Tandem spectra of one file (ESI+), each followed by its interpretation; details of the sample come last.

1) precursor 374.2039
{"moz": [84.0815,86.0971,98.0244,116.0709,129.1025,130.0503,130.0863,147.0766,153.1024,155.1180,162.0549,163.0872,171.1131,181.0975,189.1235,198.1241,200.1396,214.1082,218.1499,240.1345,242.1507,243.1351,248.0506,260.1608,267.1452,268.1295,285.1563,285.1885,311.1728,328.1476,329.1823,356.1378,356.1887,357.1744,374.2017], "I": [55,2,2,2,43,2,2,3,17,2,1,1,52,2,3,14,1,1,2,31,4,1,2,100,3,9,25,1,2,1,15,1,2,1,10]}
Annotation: Likely formula C15H27N5O6 ([M+H]+, ion C15H28N5O6+). Retention 0.5 min.
Peak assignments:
m/z 374.2017 precursor
m/z 329.1823 C14H25N4O5+ (loss of CH3NO)
m/z 285.1563 C12H21N4O4+ (loss of C3H7NO2)
m/z 268.1295 C12H18N3O4+
m/z 260.1608 C11H22N3O4+
m/z 242.1507 C11H20N3O3+
m/z 240.1345 C11H18N3O3+
m/z 198.1241 C9H16N3O2+
m/z 171.1131 C8H15N2O2+
m/z 153.1024 C8H13N2O+
m/z 129.1025 C6H13N2O+
m/z 84.0815 C5H10N+

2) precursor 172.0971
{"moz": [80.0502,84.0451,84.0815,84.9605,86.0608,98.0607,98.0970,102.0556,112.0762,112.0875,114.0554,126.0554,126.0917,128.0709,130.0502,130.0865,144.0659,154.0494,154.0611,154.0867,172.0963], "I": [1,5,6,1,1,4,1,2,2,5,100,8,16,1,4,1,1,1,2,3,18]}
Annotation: Likely formula C8H13NO3 ([M+H]+, ion C8H14NO3+). Likely class: Carboxylic acids and derivatives. Retention 0.4 min.
Peak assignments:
m/z 172.0963 precursor
m/z 126.0917 C7H12NO+ (loss of CH2O2)
m/z 126.0554 C6H8NO2+ (loss of C2H6O)
m/z 114.0554 C5H8NO2+ (loss of C3H6O)
m/z 84.0815 C5H10N+ (loss of C3H4O3)
m/z 84.0451 C4H6NO+ (loss of C4H8O2)
Structure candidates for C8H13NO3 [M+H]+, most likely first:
CC(=O)CC1CCC(C(=O)O)N1 (in silico): 0.15
not listed: 0.85

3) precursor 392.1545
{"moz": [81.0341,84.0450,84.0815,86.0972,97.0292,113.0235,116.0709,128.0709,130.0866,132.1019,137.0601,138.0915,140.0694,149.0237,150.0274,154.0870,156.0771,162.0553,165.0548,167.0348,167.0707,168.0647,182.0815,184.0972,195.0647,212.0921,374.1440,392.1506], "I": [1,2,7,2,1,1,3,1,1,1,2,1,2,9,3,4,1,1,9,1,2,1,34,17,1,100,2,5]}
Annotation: Ion formula probably C16H26NO10+. Retention 0.5 min.
Peak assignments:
m/z 212.0921 C10H14NO4+
m/z 184.0972 C9H14NO3+
m/z 182.0815 C9H12NO3+
m/z 165.0548 C9H9O3+
m/z 154.0870 C8H12NO2+
m/z 149.0237 C8H5O3+
m/z 84.0815 C5H10N+

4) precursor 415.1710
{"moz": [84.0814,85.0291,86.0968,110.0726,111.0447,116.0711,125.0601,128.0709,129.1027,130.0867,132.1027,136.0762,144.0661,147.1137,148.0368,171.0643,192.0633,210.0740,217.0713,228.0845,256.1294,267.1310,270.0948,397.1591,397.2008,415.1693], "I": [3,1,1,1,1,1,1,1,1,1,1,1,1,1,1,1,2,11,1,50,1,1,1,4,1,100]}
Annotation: Likely formula C16H28N2O9 ([M+Na]+, ion C16H28N2NaO9+). Likely class: Organooxygen compounds. Retention 0.5 min.
Peak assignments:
m/z 415.1693 precursor
m/z 397.1591 C16H26N2NaO8+ (loss of H2O)
m/z 228.0845 C8H15NNaO5+
m/z 210.0740 C8H13NNaO4+
m/z 84.0814 C5H10N+
Structure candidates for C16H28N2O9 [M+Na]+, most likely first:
alpha-FucpNAc-(1->3)-FucpNAc, CC(=O)NC1C(OC2C(O)C(C)OC(O)C2NC(C)=O)OC(C)C(O)C1O: 0.24
CC(=O)NC1C(C)OC(OC2C(O)C(O)OC(C)C2NC(C)=O)C(O)C1O: 0.07
CC(=O)NC1CC(O)C(CO)OC1OC1C(CO)OCC(NC(C)=O)C1O: 0.03
not listed: 0.66

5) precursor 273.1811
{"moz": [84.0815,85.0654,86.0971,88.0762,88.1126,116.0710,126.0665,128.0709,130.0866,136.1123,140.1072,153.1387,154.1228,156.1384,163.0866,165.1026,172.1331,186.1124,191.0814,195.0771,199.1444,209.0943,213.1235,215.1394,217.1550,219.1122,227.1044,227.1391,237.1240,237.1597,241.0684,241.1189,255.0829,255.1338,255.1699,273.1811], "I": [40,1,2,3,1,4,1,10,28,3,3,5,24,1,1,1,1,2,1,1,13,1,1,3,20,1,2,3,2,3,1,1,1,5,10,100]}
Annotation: Likely formula C13H24N2O4 ([M+H]+, ion C13H25N2O4+). Likely class: Carboxylic acids and derivatives. Retention 0.6 min.
Peak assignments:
m/z 273.1811 precursor
m/z 255.1699 C13H23N2O3+ (loss of H2O)
m/z 237.1597 C13H21N2O2+ (loss of 2 H2O)
m/z 227.1391 C11H19N2O3+ (loss of C2H6O)
m/z 217.1550 C10H21N2O3+ (loss of C3H4O)
m/z 215.1394 C10H19N2O3+ (loss of C3H6O)
m/z 199.1444 C10H19N2O2+ (loss of C3H6O2)
m/z 186.1124 C9H16NO3+ (loss of C4H9NO)
m/z 154.1228 C9H16NO+
m/z 153.1387 C9H17N2+
m/z 140.1072 C8H14NO+
m/z 136.1123 C9H14N+
m/z 130.0866 C6H12NO2+
m/z 128.0709 C6H10NO2+
m/z 116.0710 C5H10NO2+
m/z 88.0762 C4H10NO+
m/z 86.0971 C5H12N+
m/z 84.0815 C5H10N+
Structure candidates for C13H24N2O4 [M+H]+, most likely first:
CCCC(=O)NCCCCC(NC(=O)CC)C(=O)O (in silico): 0.13
CCCC(=O)NC(CCCCNC(=O)CC)C(=O)O (in silico): 0.05
not listed: 0.82

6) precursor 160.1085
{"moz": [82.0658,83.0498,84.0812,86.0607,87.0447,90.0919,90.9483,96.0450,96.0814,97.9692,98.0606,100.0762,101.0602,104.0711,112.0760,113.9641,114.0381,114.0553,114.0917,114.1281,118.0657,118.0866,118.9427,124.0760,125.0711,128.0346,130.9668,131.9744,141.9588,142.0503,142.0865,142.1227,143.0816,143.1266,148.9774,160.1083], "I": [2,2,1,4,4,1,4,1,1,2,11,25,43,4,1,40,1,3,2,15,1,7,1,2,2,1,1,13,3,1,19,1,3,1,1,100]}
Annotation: Likely formula C6H13N3O2 ([M+H]+, ion C6H14N3O2+). Retention 0.4 min.
Peak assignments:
m/z 160.1083 precursor
m/z 143.0816 C6H11N2O2+ (loss of NH3)
m/z 125.0711 C6H9N2O+ (loss of H2O + NH3)
m/z 118.0866 C5H12NO2+ (loss of CH2N2)
m/z 114.0553 C5H8NO2+ (loss of CH6N2)
m/z 104.0711 C4H10NO2+ (loss of C2H4N2)
m/z 101.0602 C5H9O2+ (loss of CH5N3)
m/z 100.0762 C5H10NO+ (loss of CH4N2O)
m/z 98.0606 C5H8NO+ (loss of CH6N2O)
m/z 87.0447 C4H7O2+ (loss of C2H7N3)
m/z 86.0607 C4H8NO+ (loss of C2H6N2O)
m/z 83.0498 C5H7O+ (loss of CH7N3O)
m/z 82.0658 C5H8N+ (loss of CH6N2O2)
Structure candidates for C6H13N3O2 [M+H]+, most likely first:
delta-guanidinovaleric acid, N=C(N)NCCCCC(=O)O: 0.34
not listed: 0.66

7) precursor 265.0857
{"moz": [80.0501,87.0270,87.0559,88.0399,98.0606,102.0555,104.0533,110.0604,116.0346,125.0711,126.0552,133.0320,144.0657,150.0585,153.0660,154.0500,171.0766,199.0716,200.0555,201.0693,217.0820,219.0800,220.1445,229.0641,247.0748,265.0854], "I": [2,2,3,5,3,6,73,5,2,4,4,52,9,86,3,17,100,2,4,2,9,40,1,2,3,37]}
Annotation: Ion formula C9H17N2O5S+; adduct and structure open. Retention 0.6 min.
Peak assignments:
m/z 265.0854 precursor
m/z 219.0800 C8H15N2O3S+ (loss of CH2O2)
m/z 217.0820 C8H13N2O5+ (loss of CH4S)
m/z 171.0766 C7H11N2O3+ (loss of C2H6O2S)
m/z 154.0500 C7H8NO3+
m/z 150.0585 C5H12NO2S+
m/z 144.0657 C6H10NO3+
m/z 133.0320 C5H9O2S+
m/z 110.0604 C6H8NO+
m/z 104.0533 C4H10NS+
m/z 102.0555 C4H8NO2+
m/z 88.0399 C3H6NO2+

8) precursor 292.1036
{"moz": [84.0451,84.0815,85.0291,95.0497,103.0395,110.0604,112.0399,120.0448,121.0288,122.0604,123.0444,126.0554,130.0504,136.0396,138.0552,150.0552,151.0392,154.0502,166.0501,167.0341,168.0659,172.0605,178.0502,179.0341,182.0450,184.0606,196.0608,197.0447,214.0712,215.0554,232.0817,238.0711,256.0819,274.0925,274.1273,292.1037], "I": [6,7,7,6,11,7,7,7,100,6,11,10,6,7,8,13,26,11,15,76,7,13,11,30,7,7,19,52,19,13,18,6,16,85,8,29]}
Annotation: [M+H-H2O]+ of N-acetylneuraminate (C11H19NO9); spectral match. CC(=O)NC1C(O)CC(O)(C(=O)O)OC1C(O)C(O)CO. Class: Organic oxygen compounds / Organooxygen compounds. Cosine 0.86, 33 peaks. Retention 0.3 min.
Peak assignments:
m/z 292.1037 precursor
m/z 274.0925 C11H16NO7+ (loss of H2O)
m/z 256.0819 C11H14NO6+ (loss of 2 H2O)
m/z 238.0711 C11H12NO5+ (loss of 3 H2O)
m/z 232.0817 C9H14NO6+ (loss of C2H4O2)
m/z 215.0554 C9H11O6+ (loss of C2H7NO2)
m/z 214.0712 C9H12NO5+ (loss of C2H6O3)
m/z 197.0447 C9H9O5+ (loss of C2H9NO3)
m/z 196.0608 C9H10NO4+ (loss of C2H8O4)
m/z 184.0606 C8H10NO4+
m/z 182.0450 C8H8NO4+
m/z 179.0341 C9H7O4+
m/z 178.0502 C9H8NO3+
m/z 172.0605 C7H10NO4+
m/z 168.0659 C8H10NO3+
m/z 167.0341 C8H7O4+
m/z 166.0501 C8H8NO3+
m/z 154.0502 C7H8NO3+
m/z 151.0392 C8H7O3+
m/z 150.0552 C8H8NO2+
m/z 138.0552 C7H8NO2+
m/z 136.0396 C7H6NO2+
m/z 130.0504 C5H8NO3+
m/z 126.0554 C6H8NO2+
m/z 123.0444 C7H7O2+
m/z 122.0604 C7H8NO+
m/z 121.0288 C7H5O2+
m/z 112.0399 C5H6NO2+
m/z 103.0395 C4H7O3+

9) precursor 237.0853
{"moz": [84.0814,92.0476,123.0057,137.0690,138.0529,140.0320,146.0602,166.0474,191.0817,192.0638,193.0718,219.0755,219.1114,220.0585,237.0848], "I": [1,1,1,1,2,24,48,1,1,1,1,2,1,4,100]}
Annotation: Likely formula C9H14N2O4 ([M+Na]+, ion C9H14N2NaO4+). Likely class: Carboxylic acids and derivatives. Retention 0.6 min.
Peak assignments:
m/z 237.0848 precursor
m/z 220.0585 C9H11NNaO4+ (loss of NH3)
m/z 146.0602 C9H8NO+ (loss of H6NNaO3)
m/z 140.0320 C4H7NNaO3+ (loss of C5H7NO)
m/z 138.0529 C5H9NNaO2+ (loss of C4H5NO2)
Structure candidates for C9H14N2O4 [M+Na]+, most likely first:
NC(=O)CCC(=O)N1CCCC1C(=O)O (in silico): 0.12
not listed: 0.88

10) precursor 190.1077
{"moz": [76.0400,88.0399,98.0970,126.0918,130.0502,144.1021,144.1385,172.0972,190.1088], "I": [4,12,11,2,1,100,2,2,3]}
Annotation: Ion formula C8H16NO4+; adduct and structure open. Likely class: Carboxylic acids and derivatives. Retention 0.5 min.
Peak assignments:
m/z 190.1088 precursor
m/z 144.1021 C7H14NO2+ (loss of CH2O2)
m/z 98.0970 C6H12N+ (loss of C2H4O4)
m/z 88.0399 C3H6NO2+

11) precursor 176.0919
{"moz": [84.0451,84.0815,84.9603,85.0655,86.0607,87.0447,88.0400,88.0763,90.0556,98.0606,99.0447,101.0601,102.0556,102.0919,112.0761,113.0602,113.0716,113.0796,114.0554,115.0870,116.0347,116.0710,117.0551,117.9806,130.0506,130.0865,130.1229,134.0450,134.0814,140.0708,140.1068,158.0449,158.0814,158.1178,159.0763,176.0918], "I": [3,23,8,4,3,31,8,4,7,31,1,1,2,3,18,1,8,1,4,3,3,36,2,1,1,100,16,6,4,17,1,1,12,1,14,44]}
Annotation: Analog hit: N-butyrylglycine | CCCC(=O)NCC(=O)O | [M+H]+ | delta +30.0106 | +CH2O. Ion C7H14NO4+, neutral C7H13NO4. Treat the relationship as a lead only. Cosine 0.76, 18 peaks. Retention 0.4 min.
Peak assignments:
m/z 176.0918 precursor
m/z 158.0814 C7H12NO3+ (loss of H2O)
m/z 140.0708 C7H10NO2+ (loss of 2 H2O)
m/z 134.0814 C5H12NO3+ (loss of C2H2O)
m/z 130.0865 C6H12NO2+ (loss of CH2O2)
m/z 130.0506 C5H8NO3+ (loss of C2H6O)
m/z 117.0551 C5H9O3+ (loss of C2H5NO)
m/z 116.0710 C5H10NO2+ (loss of C2H4O2)
m/z 116.0347 C4H6NO3+ (loss of C3H8O)
m/z 113.0602 C6H9O2+ (loss of CH5NO2)
m/z 112.0761 C6H10NO+ (loss of CH2O2 + H2O)
m/z 101.0601 C5H9O2+ (loss of C2H5NO2)
m/z 98.0606 C5H8NO+ (loss of C2H6O3)
m/z 90.0556 C3H8NO2+ (loss of C4H6O2)
m/z 88.0400 C3H6NO2+ (loss of C4H8O2)
m/z 87.0447 C4H7O2+ (loss of C3H7NO2)
m/z 86.0607 C4H8NO+ (loss of C3H6O3)
m/z 84.0815 C5H10N+ (loss of C2H4O4)

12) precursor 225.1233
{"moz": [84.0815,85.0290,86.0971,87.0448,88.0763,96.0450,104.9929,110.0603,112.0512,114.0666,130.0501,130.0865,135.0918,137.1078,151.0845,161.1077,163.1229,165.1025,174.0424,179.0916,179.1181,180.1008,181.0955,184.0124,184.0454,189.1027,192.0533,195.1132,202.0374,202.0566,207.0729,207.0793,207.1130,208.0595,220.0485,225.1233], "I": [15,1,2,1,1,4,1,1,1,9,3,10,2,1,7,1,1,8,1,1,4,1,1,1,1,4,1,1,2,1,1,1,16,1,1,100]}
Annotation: Ion formula C11H17N2O3+; adduct and structure open. Retention 0.3 min.
Peak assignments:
m/z 225.1233 precursor
m/z 207.1130 C11H15N2O2+ (loss of H2O)
m/z 195.1132 C10H15N2O2+ (loss of CH2O)
m/z 189.1027 C11H13N2O+ (loss of 2 H2O)
m/z 179.1181 C10H15N2O+ (loss of CH2O2)
m/z 165.1025 C9H13N2O+ (loss of C2H4O2)
m/z 161.1077 C10H13N2+ (loss of CH2O2 + H2O)
m/z 135.0918 C8H11N2+ (loss of C3H6O3)
m/z 130.0865 C6H12NO2+ (loss of C5H5NO)
m/z 130.0501 C5H8NO3+ (loss of C6H9N)
m/z 110.0603 C6H8NO+
m/z 96.0450 C5H6NO+
m/z 86.0971 C5H12N+
m/z 85.0290 C4H5O2+
m/z 84.0815 C5H10N+

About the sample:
Organism or sample type: Mus musculus
MS platform: Q Exactive
Study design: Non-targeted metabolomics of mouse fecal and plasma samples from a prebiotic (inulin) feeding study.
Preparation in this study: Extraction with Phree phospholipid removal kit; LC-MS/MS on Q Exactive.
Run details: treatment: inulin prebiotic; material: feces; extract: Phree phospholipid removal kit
Project: Plasma and Fecal Samples
Keywords: metabolomics, plasma
